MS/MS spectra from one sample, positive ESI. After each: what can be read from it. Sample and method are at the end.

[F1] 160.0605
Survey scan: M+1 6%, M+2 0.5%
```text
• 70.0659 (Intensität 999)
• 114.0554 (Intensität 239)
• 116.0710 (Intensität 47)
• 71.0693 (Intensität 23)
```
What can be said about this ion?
C6H10NO4+; most likely C6H9NO4 as [M+H]+. No structure assigned. Class: Carboxylic acids and derivatives. Elutes at 525 s. Energy setting: 55.
Structure candidates for C6H9NO4 [M+H]+, most likely first: pyrrolidine-1,2-dicarboxylic acid, O=C(O)C1CCCN1C(=O)O: 0.43; O=COC(=O)OC1CCCN1 (in silico): 0.03; not listed: 0.54
Fragment ions: 70.0659 = C4H8N+ (loss of C2H2O4); 114.0554 = C5H8NO2+ (loss of CH2O2); 116.0710 = C5H10NO2+ (loss of CO2)

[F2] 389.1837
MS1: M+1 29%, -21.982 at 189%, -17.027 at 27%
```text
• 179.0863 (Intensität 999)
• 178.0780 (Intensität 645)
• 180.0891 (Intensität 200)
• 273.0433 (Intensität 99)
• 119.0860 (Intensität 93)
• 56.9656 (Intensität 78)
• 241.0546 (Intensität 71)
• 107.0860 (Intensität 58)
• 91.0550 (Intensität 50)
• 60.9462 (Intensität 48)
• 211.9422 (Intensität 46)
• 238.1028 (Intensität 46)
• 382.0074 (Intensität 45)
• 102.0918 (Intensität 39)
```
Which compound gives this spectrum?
C22H26N2NaO3+; most likely C22H26N2O3 as [M+Na]+. No structure assigned. Class: Fluorenes. Another ion of the same compound would help confirm this. Elutes at 554 s. Energy setting: 55.
Fragment ions: 91.0550 = C7H7+; 107.0860 = C8H11+; 119.0860 = C9H11+; 178.0780 = C14H10+•; 179.0863 = C14H11+

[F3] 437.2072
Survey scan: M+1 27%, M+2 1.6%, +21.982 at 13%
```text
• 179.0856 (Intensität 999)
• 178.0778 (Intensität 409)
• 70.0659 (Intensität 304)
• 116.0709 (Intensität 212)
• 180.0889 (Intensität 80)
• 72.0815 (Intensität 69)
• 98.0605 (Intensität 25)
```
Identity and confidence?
C25H29N2O5+; most likely C25H28N2O5 as [M+H]+. No structure assigned. Elutes at 537 s. Energy setting: 55.
Structure candidates for C25H28N2O5 [M+H]+, most likely first: CC(C)C(NC(=O)OCC1c2ccccc2-c2ccccc21)C(=O)N1CCCC1C(=O)O: 0.33; CC(C)C(NC(=O)C1CCCN1C(=O)OCC1c2ccccc2-c2ccccc21)C(=O)O: 0.09; not listed: 0.58
Fragment ions: 70.0659 = C4H8N+; 72.0815 = C4H10N+; 116.0709 = C5H10NO2+; 178.0778 = C14H10+•; 179.0856 = C14H11+

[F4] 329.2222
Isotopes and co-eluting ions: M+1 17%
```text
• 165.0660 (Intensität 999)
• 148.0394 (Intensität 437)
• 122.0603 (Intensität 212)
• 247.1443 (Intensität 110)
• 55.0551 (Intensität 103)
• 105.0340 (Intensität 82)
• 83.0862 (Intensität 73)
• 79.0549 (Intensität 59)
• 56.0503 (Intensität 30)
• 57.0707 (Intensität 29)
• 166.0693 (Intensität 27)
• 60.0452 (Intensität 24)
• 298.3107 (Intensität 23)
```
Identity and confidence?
C20H29N2O2+; most likely C20H28N2O2 as [M+H]+. No structure assigned. Elutes at 530 s. Energy setting: 55.
Structure candidates for C20H28N2O2 [M+H]+, most likely first: 4-N,4-N-dicyclohexylbenzene-1,4-dicarboxamide, NC(=O)c1ccc(C(=O)N(C2CCCCC2)C2CCCCC2)cc1: 0.09; 3-N,3-N-dicyclohexylbenzene-1,3-dicarboxamide, NC(=O)c1cccc(C(=O)N(C2CCCCC2)C2CCCCC2)c1: 0.09; not listed: 0.82
Fragment ions: 55.0551 = C4H7+; 79.0549 = C6H7+; 83.0862 = C6H11+; 105.0340 = C7H5O+; 122.0603 = C7H8NO+; 148.0394 = C8H6NO2+; 165.0660 = C8H9N2O2+

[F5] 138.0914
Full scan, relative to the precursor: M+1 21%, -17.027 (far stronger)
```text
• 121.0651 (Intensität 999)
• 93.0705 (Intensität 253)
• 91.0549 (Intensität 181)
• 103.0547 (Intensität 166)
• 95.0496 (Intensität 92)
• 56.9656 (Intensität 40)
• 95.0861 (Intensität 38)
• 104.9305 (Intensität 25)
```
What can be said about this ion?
The ion is C8H12NO+. Class: Benzene and substituted derivatives. Elutes at 561 s. Energy setting: 55.
Fragment ions: 91.0549 = C7H7+ (loss of CH5NO); 93.0705 = C7H9+ (loss of CH3NO); 95.0496 = C6H7O+ (loss of C2H5N); 103.0547 = C8H7+ (loss of H2O + NH3); 121.0651 = C8H9O+ (loss of NH3)

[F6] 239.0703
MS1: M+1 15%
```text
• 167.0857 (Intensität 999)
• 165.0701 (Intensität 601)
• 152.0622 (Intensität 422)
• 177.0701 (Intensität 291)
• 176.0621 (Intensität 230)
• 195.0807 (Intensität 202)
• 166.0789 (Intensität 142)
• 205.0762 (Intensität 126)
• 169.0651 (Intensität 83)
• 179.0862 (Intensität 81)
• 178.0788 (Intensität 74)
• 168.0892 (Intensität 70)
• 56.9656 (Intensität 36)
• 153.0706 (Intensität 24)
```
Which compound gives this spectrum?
C15H11O3+; most likely C15H10O3 as [M+H]+. No structure assigned. Elutes at 544 s. Energy setting: 55.
Fragment ions: 152.0622 = C12H8+•; 165.0701 = C13H9+ (loss of C2H2O3); 166.0789 = C13H10+•; 167.0857 = C13H11+ (loss of C2O3); 169.0651 = C12H9O+ (loss of C3H2O2); 176.0621 = C14H8+•; 177.0701 = C14H9+ (loss of CH2O3); 195.0807 = C14H11O+ (loss of CO2)

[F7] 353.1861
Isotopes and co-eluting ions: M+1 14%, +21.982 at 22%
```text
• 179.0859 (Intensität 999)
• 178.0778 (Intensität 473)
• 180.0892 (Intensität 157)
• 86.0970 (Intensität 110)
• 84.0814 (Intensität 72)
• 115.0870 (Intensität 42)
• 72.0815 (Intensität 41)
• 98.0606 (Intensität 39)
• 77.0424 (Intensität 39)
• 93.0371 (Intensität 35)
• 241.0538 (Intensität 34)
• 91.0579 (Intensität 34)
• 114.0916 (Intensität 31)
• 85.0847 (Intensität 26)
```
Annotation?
C21H25N2O3+; most likely C21H24N2O3 as [M+H]+. No structure assigned. Elutes at 540 s. Energy setting: 55.
Structure candidates for C21H24N2O3 [M+H]+, most likely first: CC(=O)NCCCCNC(=O)OCC1c2ccccc2-c2ccccc21 (in silico): 0.22; not listed: 0.78
Fragment ions: 72.0815 = C4H10N+; 84.0814 = C5H10N+; 86.0970 = C5H12N+; 115.0870 = C5H11N2O+; 178.0778 = C14H10+•; 179.0859 = C14H11+

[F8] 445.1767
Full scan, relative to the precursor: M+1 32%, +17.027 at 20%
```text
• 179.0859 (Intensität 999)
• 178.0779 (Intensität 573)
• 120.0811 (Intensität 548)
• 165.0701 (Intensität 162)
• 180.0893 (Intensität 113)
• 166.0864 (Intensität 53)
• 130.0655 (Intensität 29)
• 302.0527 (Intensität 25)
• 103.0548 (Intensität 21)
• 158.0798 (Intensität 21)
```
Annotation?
C26H25N2O5+; most likely C26H24N2O5 as [M+H]+. No structure assigned. Elutes at 528 s. Energy setting: 55.
Structure candidates for C26H24N2O5 [M+H]+, most likely first: O=C(CNC(=O)OCC1c2ccccc2-c2ccccc21)NC(Cc1ccccc1)C(=O)O: 0.44; O=C(O)CNC(=O)C(Cc1ccccc1)NC(=O)OCC1c2ccccc2-c2ccccc21: 0.05; not listed: 0.51
Fragment ions: 120.0811 = C8H10N+; 165.0701 = C13H9+; 166.0864 = C9H12NO2+; 178.0779 = C14H10+•; 179.0859 = C14H11+

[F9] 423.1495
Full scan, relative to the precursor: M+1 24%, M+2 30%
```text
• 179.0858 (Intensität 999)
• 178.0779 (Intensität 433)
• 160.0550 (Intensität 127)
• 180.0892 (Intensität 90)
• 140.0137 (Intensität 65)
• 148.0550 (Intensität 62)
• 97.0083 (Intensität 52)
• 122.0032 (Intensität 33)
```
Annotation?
No annotation. Elutes at 555 s. Energy setting: 55.

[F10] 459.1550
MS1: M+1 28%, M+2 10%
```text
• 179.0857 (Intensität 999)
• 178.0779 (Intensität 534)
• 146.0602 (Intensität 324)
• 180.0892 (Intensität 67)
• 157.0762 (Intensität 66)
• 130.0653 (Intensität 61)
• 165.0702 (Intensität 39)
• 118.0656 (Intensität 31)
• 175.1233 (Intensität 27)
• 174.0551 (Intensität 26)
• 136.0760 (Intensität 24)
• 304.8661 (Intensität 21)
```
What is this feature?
The ion is C26H23N2O6+. Elutes at 536 s. Energy setting: 55.
Fragment ions: 130.0653 = C9H8N+; 146.0602 = C9H8NO+; 157.0762 = C10H9N2+; 178.0779 = C14H10+•; 179.0857 = C14H11+

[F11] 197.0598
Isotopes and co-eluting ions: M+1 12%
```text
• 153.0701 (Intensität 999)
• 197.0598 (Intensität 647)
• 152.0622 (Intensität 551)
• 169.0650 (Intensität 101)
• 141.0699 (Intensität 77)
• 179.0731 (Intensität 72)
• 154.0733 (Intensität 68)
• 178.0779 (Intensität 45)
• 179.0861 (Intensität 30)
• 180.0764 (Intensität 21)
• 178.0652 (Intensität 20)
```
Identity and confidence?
C13H9O2+; most likely C13H8O2 as [M+H]+. No structure assigned. Class: Coumarins and derivatives. Elutes at 529 s. Energy setting: 55.
Structure candidates for C13H8O2 [M+H]+, most likely first: 6H-benzo[c]chromen-6-one, O=c1oc2ccccc2c2ccccc12: 0.47; C=c1oc(=O)c2cccc3cccc1c32: 0.06; not listed: 0.47
Fragment ions: 141.0699 = C11H9+ (loss of C2O2); 152.0622 = C12H8+•; 153.0701 = C12H9+ (loss of CO2); 169.0650 = C12H9O+ (loss of CO); 197.0598 = precursor

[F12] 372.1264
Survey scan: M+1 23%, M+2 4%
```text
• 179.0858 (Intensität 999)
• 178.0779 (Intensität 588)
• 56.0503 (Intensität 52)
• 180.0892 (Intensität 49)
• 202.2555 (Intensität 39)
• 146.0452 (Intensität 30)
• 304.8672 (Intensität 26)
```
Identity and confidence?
The ion is C20H22NO4S+. Elutes at 549 s. Energy setting: 55.
Fragment ions: 56.0503 = C3H6N+; 178.0779 = C14H10+•; 179.0858 = C14H11+

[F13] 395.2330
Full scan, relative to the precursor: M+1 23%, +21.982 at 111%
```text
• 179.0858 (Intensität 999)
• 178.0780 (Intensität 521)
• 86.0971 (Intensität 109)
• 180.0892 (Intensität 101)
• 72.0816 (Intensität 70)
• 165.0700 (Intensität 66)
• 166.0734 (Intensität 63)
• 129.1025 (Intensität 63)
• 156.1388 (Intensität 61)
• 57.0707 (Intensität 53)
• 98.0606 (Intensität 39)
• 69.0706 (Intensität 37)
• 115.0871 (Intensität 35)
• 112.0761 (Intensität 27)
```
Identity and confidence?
The ion is C24H31N2O3+. Elutes at 560 s. Energy setting: 55.
Fragment ions: 57.0707 = C4H9+; 72.0816 = C4H10N+; 86.0971 = C5H12N+; 129.1025 = C6H13N2O+; 156.1388 = C9H18NO+; 165.0700 = C13H9+; 178.0780 = C14H10+•; 179.0858 = C14H11+

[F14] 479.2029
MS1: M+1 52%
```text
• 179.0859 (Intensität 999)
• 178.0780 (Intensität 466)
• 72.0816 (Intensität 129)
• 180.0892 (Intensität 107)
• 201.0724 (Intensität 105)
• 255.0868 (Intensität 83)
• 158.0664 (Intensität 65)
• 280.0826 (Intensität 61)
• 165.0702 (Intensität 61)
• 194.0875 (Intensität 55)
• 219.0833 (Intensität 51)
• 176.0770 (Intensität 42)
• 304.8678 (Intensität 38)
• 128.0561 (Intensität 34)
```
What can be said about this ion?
No confident match or formula. Elutes at 556 s. Energy setting: 55.

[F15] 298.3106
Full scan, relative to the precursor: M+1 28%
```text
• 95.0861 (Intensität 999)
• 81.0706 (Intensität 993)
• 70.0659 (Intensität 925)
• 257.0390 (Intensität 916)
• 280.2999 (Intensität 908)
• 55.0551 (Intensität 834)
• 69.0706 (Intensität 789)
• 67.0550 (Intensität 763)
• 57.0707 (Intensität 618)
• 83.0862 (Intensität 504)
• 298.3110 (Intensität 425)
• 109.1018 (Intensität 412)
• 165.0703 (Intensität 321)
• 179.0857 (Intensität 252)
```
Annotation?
The ion is C19H40NO+. Elutes at 531 s. Energy setting: 55.
Fragment ions: 55.0551 = C4H7+; 57.0707 = C4H9+; 67.0550 = C5H7+; 69.0706 = C5H9+; 70.0659 = C4H8N+; 81.0706 = C6H9+; 83.0862 = C6H11+; 95.0861 = C7H11+; 109.1018 = C8H13+; 298.3110 = precursor

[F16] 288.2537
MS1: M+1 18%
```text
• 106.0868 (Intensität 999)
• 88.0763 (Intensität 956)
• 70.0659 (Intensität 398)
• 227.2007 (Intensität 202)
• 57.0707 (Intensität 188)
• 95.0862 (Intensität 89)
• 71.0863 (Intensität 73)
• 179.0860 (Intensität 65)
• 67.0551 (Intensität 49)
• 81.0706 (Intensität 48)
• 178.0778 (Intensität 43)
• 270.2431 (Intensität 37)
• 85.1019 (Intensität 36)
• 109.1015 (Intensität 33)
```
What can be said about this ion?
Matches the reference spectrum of Lauryl diethanolamide. Formula C16H33NO3, ion [M+H]+, structure CCCCCCCCCCCC(=O)N(CCO)CCO. The spectrum does not place double bonds or branches. Belongs to Lipids and lipid-like molecules / Fatty Acyls. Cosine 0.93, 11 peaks. Elutes at 561 s. Energy setting: 55.
Fragment ions: 57.0707 = C4H9+; 67.0551 = C5H7+; 70.0659 = C4H8N+; 71.0863 = C5H11+; 81.0706 = C6H9+; 88.0763 = C4H10NO+; 95.0862 = C7H11+; 106.0868 = C4H12NO2+; 109.1015 = C8H13+; 227.2007 = C14H27O2+ (loss of C2H7NO); 270.2431 = C16H32NO2+ (loss of H2O)

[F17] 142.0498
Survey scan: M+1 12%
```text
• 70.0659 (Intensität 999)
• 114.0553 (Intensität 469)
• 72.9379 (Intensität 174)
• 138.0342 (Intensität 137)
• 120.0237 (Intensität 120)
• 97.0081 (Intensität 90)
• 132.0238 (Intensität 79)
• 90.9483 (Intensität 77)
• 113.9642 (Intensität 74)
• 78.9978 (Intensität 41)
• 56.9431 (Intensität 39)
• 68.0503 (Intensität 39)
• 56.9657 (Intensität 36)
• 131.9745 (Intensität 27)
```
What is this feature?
The ion is C6H8NO3+. Elutes at 520 s. Energy setting: 55.
Structure candidates, most likely first: pyrrolidine-1,2-dicarboxylic acid, O=C(O)C1CCCN1C(=O)O as [M+H-H2O]+: 0.19; 5,6,7,7a-tetrahydropyrrolo[1,2-c][1,3]oxazole-1,3-dione, O=C1OC(=O)N2CCCC12 as [M+H]+: 0.05; not listed: 0.76
Fragment ions: 70.0659 = C4H8N+ (loss of C2O3); 114.0553 = C5H8NO2+ (loss of CO)

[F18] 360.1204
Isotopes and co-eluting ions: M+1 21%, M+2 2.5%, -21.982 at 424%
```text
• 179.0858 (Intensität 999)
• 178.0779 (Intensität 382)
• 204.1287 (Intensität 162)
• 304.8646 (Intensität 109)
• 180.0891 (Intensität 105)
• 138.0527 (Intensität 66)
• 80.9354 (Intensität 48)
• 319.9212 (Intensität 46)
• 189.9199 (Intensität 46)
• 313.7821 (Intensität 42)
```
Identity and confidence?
C20H19NNaO4+; most likely C20H19NO4 as [M+Na]+. No structure assigned. Class: Fluorenes. Another ion of the same compound would help confirm this. Elutes at 525 s. Energy setting: 55.
Fragment ions: 138.0527 = C5H9NNaO2+; 178.0779 = C14H10+•; 179.0858 = C14H11+

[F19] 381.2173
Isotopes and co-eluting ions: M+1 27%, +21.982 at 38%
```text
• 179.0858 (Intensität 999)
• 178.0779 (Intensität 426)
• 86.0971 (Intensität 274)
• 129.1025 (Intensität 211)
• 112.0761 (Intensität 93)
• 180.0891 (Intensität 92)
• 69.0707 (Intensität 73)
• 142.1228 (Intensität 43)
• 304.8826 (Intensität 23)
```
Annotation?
C23H29N2O3+; most likely C23H28N2O3 as [M+H]+. No structure assigned. Elutes at 533 s. Energy setting: 55.
Structure candidates for C23H28N2O3 [M+H]+, most likely first: CCC(=O)NCCCCCNC(=O)OCC1c2ccccc2-c2ccccc21 (in silico): 0.21; not listed: 0.79
Fragment ions: 69.0707 = C5H9+; 86.0971 = C5H12N+; 112.0761 = C6H10NO+; 129.1025 = C6H13N2O+; 142.1228 = C8H16NO+; 178.0779 = C14H10+•; 179.0858 = C14H11+

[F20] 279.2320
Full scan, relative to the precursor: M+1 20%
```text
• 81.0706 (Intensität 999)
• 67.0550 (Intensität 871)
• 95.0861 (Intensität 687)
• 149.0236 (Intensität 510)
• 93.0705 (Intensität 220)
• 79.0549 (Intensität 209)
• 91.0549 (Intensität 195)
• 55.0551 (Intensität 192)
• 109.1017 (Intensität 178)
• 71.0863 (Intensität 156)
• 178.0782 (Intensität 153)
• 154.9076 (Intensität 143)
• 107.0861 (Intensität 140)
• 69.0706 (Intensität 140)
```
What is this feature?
The ion is C18H31O2+. Elutes at 557 s. Energy setting: 55.
Fragment ions: 55.0551 = C4H7+; 67.0550 = C5H7+; 69.0706 = C5H9+; 71.0863 = C5H11+; 79.0549 = C6H7+; 81.0706 = C6H9+; 91.0549 = C7H7+; 93.0705 = C7H9+; 95.0861 = C7H11+; 107.0861 = C8H11+; 109.1017 = C8H13+

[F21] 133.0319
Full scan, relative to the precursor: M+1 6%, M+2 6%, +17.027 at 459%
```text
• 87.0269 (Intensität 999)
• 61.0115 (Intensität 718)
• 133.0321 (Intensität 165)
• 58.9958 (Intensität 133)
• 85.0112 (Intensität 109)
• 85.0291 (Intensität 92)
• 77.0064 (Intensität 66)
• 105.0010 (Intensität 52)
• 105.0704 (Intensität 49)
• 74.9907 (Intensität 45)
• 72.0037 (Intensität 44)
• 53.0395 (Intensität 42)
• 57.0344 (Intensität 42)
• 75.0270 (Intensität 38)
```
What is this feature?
The ion is C5H9O2S+. Class: Lactones. Elutes at 551 s. Energy setting: 55.
Fragment ions: 53.0395 = C4H5+ (loss of CH4O2S); 57.0344 = C3H5O+ (loss of C2H4OS); 58.9958 = C2H3S+ (loss of C3H6O2); 61.0115 = C2H5S+ (loss of C3H4O2); 74.9907 = C2H3OS+ (loss of C3H6O); 77.0064 = C2H5OS+ (loss of C3H4O); 85.0112 = C4H5S+ (loss of CH4O2); 85.0291 = C4H5O2+ (loss of CH4S); 87.0269 = C4H7S+ (loss of CH2O2); 105.0010 = C3H5O2S+ (loss of C2H4); 133.0321 = precursor

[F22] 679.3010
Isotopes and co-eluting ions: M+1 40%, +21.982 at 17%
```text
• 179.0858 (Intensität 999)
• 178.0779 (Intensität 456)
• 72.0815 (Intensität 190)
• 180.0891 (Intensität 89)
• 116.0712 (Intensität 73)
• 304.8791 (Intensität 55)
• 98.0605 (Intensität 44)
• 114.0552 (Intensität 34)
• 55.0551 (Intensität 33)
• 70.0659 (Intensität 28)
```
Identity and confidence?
C40H43N2O8+; most likely C20H21NO4 as [2M+H]+. No structure assigned. Another ion of the same compound would help confirm this. Elutes at 552 s. Energy setting: 55.
Fragment ions: 72.0815 = C4H10N+; 98.0605 = C5H8NO+; 116.0712 = C5H10NO2+; 178.0779 = C14H10+•; 179.0858 = C14H11+

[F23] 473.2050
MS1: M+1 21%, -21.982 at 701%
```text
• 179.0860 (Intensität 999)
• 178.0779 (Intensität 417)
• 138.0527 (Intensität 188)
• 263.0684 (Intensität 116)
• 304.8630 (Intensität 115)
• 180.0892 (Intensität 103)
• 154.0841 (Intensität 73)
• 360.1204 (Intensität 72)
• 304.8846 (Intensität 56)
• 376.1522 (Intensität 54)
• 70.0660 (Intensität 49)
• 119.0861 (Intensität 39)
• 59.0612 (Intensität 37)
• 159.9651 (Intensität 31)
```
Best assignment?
C26H30N2NaO5+; most likely C26H30N2O5 as [M+Na]+. No structure assigned. Elutes at 564 s. Energy setting: 55.
Structure candidates for C26H30N2O5 [M+Na]+, most likely first: CCC(C)C(NC(=O)OCC1c2ccccc2-c2ccccc21)C(=O)N1CCCC1C(=O)O: 0.06; CC(C)CC(NC(=O)C1CCCN1C(=O)OCC1c2ccccc2-c2ccccc21)C(=O)O: 0.06; CC(C)CC(NC(=O)OCC1c2ccccc2-c2ccccc21)C(=O)N1CCCC1C(=O)O: 0.05; CC(C)(C)N(CC(=O)O)C(=O)C1(NC(=O)OCC2c3ccccc3-c3ccccc32)CCC1: 0.04; not listed: 0.79
Fragment ions: 70.0660 = C4H8N+; 138.0527 = C5H9NNaO2+; 154.0841 = C6H13NNaO2+; 178.0779 = C14H10+•; 179.0860 = C14H11+

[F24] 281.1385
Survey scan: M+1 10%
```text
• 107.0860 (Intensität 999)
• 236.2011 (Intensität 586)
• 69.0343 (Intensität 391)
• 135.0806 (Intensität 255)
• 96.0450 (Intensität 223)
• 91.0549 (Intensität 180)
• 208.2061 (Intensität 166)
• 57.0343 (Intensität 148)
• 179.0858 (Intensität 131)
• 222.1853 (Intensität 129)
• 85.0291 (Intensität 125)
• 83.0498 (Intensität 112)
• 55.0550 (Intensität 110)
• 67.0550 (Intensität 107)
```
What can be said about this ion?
The ion is C15H21O5+. Elutes at 551 s. Energy setting: 55.
Fragment ions: 55.0550 = C4H7+; 57.0343 = C3H5O+; 67.0550 = C5H7+; 69.0343 = C4H5O+; 83.0498 = C5H7O+; 85.0291 = C4H5O2+; 91.0549 = C7H7+; 107.0860 = C8H11+; 135.0806 = C9H11O+; 179.0858 = C14H11+

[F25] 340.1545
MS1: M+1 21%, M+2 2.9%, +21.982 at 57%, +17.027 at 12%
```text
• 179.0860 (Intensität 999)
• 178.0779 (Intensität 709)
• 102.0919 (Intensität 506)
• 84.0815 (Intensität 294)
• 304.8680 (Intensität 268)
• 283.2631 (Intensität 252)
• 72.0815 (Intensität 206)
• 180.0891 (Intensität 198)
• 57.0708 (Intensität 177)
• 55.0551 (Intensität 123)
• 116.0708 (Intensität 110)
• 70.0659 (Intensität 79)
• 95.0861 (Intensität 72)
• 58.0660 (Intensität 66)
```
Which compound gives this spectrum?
The ion is C20H22NO4+. Elutes at 551 s. Energy setting: 55.
Fragment ions: 55.0551 = C4H7+; 57.0708 = C4H9+; 58.0660 = C3H8N+; 70.0659 = C4H8N+; 72.0815 = C4H10N+; 84.0815 = C5H10N+; 95.0861 = C7H11+; 102.0919 = C5H12NO+; 116.0708 = C5H10NO2+; 178.0779 = C14H10+•; 179.0860 = C14H11+

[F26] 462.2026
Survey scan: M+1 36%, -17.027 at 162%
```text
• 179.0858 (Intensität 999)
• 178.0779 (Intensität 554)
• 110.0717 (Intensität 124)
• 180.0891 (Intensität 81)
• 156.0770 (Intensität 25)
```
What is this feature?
The ion is C26H28N3O5+. Another ion of the same compound would help confirm this. Elutes at 532 s. Energy setting: 55.
Fragment ions: 110.0717 = C5H8N3+; 178.0779 = C14H10+•; 179.0858 = C14H11+

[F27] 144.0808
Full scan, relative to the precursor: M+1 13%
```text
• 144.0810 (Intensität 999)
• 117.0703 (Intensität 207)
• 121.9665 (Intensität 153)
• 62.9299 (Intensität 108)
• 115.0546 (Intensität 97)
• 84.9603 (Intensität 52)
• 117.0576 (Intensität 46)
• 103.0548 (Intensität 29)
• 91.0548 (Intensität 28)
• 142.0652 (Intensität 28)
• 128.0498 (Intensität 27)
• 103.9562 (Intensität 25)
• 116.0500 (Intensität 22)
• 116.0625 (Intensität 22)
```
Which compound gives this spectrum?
The ion is C10H10N+. May be an in-source fragment. Elutes at 563 s. Energy setting: 55.
Fragment ions: 91.0548 = C7H7+ (loss of C3H3N); 103.0548 = C8H7+ (loss of C2H3N); 115.0546 = C9H7+ (loss of CH3N); 116.0500 = C8H6N+ (loss of C2H4); 116.0625 = C9H8+•; 117.0576 = C8H7N+•; 117.0703 = C9H9+ (loss of HCN); 128.0498 = C9H6N+ (loss of CH4); 144.0810 = precursor

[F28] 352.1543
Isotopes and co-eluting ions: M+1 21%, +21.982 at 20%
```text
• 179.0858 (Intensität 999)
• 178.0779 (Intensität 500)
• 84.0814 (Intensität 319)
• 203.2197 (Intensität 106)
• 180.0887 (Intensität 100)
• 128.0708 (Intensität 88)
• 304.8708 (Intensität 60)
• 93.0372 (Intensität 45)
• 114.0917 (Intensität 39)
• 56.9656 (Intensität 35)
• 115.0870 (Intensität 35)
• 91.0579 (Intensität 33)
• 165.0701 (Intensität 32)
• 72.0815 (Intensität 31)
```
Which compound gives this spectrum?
The ion is C21H22NO4+. Elutes at 563 s. Energy setting: 55.
Fragment ions: 84.0814 = C5H10N+; 128.0708 = C6H10NO2+; 178.0779 = C14H10+•; 179.0858 = C14H11+

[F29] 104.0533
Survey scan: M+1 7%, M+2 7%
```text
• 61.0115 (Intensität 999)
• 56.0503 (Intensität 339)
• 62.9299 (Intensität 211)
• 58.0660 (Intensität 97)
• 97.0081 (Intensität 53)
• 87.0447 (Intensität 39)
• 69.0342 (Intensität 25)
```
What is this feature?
The ion is C4H10NS+. May be an in-source fragment. Elutes at 551 s. Energy setting: 55.
Fragment ions: 56.0503 = C3H6N+ (loss of CH4S); 58.0660 = C3H8N+ (loss of CH2S); 61.0115 = C2H5S+ (loss of C2H5N)

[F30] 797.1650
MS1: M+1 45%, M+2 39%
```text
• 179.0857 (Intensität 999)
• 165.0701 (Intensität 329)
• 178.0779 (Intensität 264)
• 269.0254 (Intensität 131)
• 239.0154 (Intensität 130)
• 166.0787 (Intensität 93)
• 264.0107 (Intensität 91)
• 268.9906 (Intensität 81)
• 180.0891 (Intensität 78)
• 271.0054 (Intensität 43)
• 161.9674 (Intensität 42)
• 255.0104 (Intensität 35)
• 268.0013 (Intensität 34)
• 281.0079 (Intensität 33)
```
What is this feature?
Unknown. Elutes at 547 s. Energy setting: 55.

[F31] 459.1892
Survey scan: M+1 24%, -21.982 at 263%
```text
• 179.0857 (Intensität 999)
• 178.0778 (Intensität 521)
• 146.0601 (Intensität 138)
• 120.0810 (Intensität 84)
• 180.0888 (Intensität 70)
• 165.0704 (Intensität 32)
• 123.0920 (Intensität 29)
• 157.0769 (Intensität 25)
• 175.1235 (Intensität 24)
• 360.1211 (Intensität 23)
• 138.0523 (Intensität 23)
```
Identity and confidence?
C25H28N2NaO5+; most likely C25H28N2O5 as [M+Na]+. No structure assigned. Another ion of the same compound would help confirm this. Elutes at 546 s. Energy setting: 55.
Fragment ions: 120.0810 = C8H10N+; 146.0601 = C9H8NO+; 178.0778 = C14H10+•; 179.0857 = C14H11+

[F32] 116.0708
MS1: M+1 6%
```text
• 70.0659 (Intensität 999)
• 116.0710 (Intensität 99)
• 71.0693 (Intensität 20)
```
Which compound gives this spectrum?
Best structure, with high confidence: Proline, O=C(O)C1CCCN1 (C5H9NO2, [M+H]+). Class: Carboxylic acids and derivatives. Elutes at 524 s. Energy setting: 55.
Structure candidates for C5H9NO2 [M+H]+, most likely first: Proline, O=C(O)C1CCCN1: 0.92; not listed: 0.08
Fragment ions: 70.0659 = C4H8N+ pyrrolinium (proline/pyrrolidine immonium); 116.0710 = precursor

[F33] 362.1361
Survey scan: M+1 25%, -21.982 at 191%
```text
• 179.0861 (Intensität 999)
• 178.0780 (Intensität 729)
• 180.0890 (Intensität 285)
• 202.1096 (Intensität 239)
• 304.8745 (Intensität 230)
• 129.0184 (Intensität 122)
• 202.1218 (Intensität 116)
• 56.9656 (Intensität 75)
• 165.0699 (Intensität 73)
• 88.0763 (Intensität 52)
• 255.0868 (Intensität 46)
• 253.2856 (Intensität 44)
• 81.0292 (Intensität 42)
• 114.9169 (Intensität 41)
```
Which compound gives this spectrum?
The ion is C20H21NNaO4+. Another ion of the same compound would help confirm this. Elutes at 549 s. Energy setting: 55.
Fragment ions: 88.0763 = C4H10NO+; 129.0184 = C5H5O4+; 165.0699 = C13H9+; 178.0780 = C14H10+•; 179.0861 = C14H11+

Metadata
Organism or sample type: Bacteroides fragilis
Mass spectrometer: Thermo Q-Exactive HF
Method: Fmoc-derivatization-LC-HRMS
Time: 24 h
Material: microbial cells
Strain: ATCC 25285
Treatment: 13C-labelled inulin tracer
Sample: sample source: Bacteroides fragilis cells
Project: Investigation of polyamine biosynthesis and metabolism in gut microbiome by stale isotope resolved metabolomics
